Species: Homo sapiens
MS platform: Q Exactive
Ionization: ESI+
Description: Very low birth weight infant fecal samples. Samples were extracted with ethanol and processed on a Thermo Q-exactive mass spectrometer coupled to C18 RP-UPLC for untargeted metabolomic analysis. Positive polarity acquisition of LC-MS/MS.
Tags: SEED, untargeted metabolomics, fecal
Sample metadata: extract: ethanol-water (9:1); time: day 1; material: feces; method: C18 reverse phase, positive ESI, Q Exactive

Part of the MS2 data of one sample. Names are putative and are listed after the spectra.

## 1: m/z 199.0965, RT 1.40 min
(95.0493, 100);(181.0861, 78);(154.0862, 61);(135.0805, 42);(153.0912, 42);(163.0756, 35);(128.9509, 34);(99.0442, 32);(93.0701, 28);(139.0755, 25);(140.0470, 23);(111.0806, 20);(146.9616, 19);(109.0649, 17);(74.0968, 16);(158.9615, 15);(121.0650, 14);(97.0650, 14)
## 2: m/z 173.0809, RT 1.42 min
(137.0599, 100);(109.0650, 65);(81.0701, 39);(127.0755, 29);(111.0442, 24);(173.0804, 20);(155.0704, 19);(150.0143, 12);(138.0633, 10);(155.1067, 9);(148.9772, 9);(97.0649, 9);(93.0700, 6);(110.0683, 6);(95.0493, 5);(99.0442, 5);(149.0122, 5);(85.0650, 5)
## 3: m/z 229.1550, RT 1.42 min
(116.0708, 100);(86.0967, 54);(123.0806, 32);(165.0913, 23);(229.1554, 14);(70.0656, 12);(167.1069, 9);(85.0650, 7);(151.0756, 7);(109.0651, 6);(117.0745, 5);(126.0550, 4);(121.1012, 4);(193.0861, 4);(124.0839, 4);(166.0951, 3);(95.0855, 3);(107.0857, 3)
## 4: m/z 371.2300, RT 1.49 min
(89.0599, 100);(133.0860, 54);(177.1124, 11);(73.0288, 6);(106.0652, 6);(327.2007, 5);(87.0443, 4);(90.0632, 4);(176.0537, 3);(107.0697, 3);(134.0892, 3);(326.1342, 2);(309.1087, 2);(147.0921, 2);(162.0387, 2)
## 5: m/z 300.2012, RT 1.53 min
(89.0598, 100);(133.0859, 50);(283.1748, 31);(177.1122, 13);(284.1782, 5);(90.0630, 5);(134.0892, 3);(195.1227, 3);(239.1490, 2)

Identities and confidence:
1 (199.0965): Ion C10H15O4+, likely [M+H]+ of C10H14O4; structure open.
Fragment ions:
  m/z 93.0701 C7H9+
  m/z 95.0493 C6H7O+
  m/z 97.0650 C6H9O+
  m/z 99.0442 C5H7O2+
  m/z 109.0649 C7H9O+
  m/z 111.0806 C7H11O+
  m/z 121.0650 C8H9O+
  m/z 135.0805 C9H11O+
  m/z 139.0755 C8H11O2+
  m/z 140.0470 C7H8O3+•
  m/z 153.0912 C9H13O2+
  m/z 163.0756 C10H11O2+
  m/z 181.0861 C10H13O3+
2 (173.0809): Ion formula C8H13O4+; adduct and structure open.
Fragment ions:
  m/z 81.0701 C6H9+
  m/z 85.0650 C5H9O+
  m/z 93.0700 C7H9+
  m/z 95.0493 C6H7O+
  m/z 97.0649 C6H9O+
  m/z 99.0442 C5H7O2+
  m/z 109.0650 C7H9O+
  m/z 111.0442 C6H7O2+
  m/z 127.0755 C7H11O2+
  m/z 137.0599 C8H9O2+
  m/z 155.0704 C8H11O3+
  m/z 173.0804 precursor
3 (229.1550): Ion C11H21N2O3+, likely [M+H]+ of C11H20N2O3; structure open. Likely class: Carboxylic acids and derivatives.
Possible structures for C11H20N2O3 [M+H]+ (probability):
  H-Ile-Pro-OH, CCC(C)C(N)C(=O)N1CCCC1C(=O)O (0.09)
  Leucylproline, CC(C)CC(N)C(=O)N1CCCC1C(=O)O (0.07)
  other (0.84)
Fragment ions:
  m/z 70.0656 C4H8N+
  m/z 85.0650 C5H9O+
  m/z 86.0967 C5H12N+
  m/z 109.0651 C7H9O+
  m/z 116.0708 C5H10NO2+
  m/z 121.1012 C9H13+
  m/z 123.0806 C8H11O+
  m/z 126.0550 C6H8NO2+
  m/z 151.0756 C9H11O2+
  m/z 165.0913 C10H13O2+
  m/z 167.1069 C10H15O2+
  m/z 229.1554 precursor
4 (371.2300): Best structure, with high confidence: Octaethylene glycol, OCCOCCOCCOCCOCCOCCOCCOCCO (C16H34O9, [M+H]+). Likely class: Organooxygen compounds.
Possible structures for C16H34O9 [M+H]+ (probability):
  Octaethylene glycol, OCCOCCOCCOCCOCCOCCOCCOCCO (0.90)
  other (0.10)
Fragment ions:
  m/z 73.0288 C3H5O2+
  m/z 87.0443 C4H7O2+
  m/z 89.0599 C4H9O2+ from *CCOCCO
  m/z 133.0860 C6H13O3+ from *CCOCCOCCO
  m/z 177.1124 C8H17O4+ from *CCOCCOCCOCCO
  m/z 327.2007 C14H31O8+
5 (300.2012): Best structure, with high confidence: Hexaethylene glycol, OCCOCCOCCOCCOCCOCCO (C12H26O7, [M+NH4]+). Likely class: Organooxygen compounds.
Possible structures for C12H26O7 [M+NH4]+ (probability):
  Hexaethylene glycol, OCCOCCOCCOCCOCCOCCO (0.94)
  other (0.06)
Fragment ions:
  m/z 89.0598 C4H9O2+ from *CCOCCO
  m/z 133.0859 C6H13O3+ from *CCOCCOCCO
  m/z 283.1748 C12H27O7+
